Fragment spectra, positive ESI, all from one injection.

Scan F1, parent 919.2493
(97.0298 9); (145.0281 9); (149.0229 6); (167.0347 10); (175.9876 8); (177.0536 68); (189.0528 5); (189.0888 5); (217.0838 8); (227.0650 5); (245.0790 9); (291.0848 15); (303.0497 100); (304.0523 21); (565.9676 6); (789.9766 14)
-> The ion is C42H47O23+. Class: Flavonoids. (p = 1.00). RT = 3.2 min.
Annotated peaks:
- 145.0281 C9H5O2+
- 149.0229 C8H5O3+
- 167.0347 C8H7O4+
- 177.0536 C10H9O3+
- 245.0790 C14H13O4+
- 291.0848 C15H15O6+
- 303.0497 C15H11O7+

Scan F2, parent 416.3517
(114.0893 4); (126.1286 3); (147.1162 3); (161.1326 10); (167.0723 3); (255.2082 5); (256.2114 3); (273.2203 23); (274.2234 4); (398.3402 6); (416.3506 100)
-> Tentative: Tomatidine (C27H45NO2, [M+H]+), CC1CCC2(NC1)OC1CC3C4CCC5CC(O)CCC5(C)C4CCC3(C)C1C2C, or a close isomer. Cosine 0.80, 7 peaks. RT = 3.2 min.
Annotated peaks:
- 126.1286 C8H16N+
- 147.1162 C11H15+
- 161.1326 C12H17+
- 273.2203 C19H29O+ (C8H17NO lost)
- 398.3402 C27H44NO+ (H2O lost)
- 416.3506 precursor

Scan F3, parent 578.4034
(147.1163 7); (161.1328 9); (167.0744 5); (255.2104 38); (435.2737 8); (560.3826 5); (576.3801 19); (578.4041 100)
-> The ion is C33H56NO7+. (p = 0.98). RT = 3.3 min.
Annotated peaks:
- 147.1163 C11H15+
- 161.1328 C12H17+
- 255.2104 C19H27+
- 435.2737 C25H39O6+ (C8H17NO lost)
- 578.4041 precursor

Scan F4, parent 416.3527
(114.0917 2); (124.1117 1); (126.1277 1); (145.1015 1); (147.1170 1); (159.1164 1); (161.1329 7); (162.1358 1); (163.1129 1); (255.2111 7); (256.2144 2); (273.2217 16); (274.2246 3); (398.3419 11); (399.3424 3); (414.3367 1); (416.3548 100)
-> [M+H]+ of C27H45NO2. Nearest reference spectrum Tomatidine, CC1CCC2(NC1)OC1CC3C4CCC5CC(O)CCC5(C)C4CCC3(C)C1C2C; the fit is partial, so an isomer is as likely. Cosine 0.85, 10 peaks. RT = 3.5 min.
Annotated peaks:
- 114.0917 C6H12NO+
- 124.1117 C8H14N+
- 126.1277 C8H16N+
- 145.1015 C11H13+
- 147.1170 C11H15+
- 159.1164 C12H15+
- 161.1329 C12H17+
- 255.2111 C19H27+ (C8H19NO2 lost)
- 273.2217 C19H29O+ (C8H17NO lost)
- 398.3419 C27H44NO+ (H2O lost)
- 416.3548 precursor

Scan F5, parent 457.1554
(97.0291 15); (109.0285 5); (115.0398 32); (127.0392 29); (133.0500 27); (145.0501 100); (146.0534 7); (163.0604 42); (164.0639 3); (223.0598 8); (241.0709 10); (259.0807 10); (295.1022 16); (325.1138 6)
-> The ion is C17H29O14+. (p = 0.97). RT = 3.5 min.
Annotated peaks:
- 97.0291 C5H5O2+
- 109.0285 C6H5O2+
- 115.0398 C5H7O3+
- 127.0392 C6H7O3+
- 133.0500 C5H9O4+
- 145.0501 C6H9O4+
- 163.0604 C6H11O5+
- 223.0598 C11H11O5+
- 241.0709 C11H13O6+
- 259.0807 C11H15O7+ (C6H14O7 lost)
- 295.1022 C11H19O9+ (C6H10O5 lost)
- 325.1138 C12H21O10+ (C5H8O4 lost)

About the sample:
Source: Solanum lycopersicum
Mass spectrometer: maXis
Run details: method: maXis QTOF, C18, positive mode; material: petiole
Dataset: 3D Nightshade MaXis
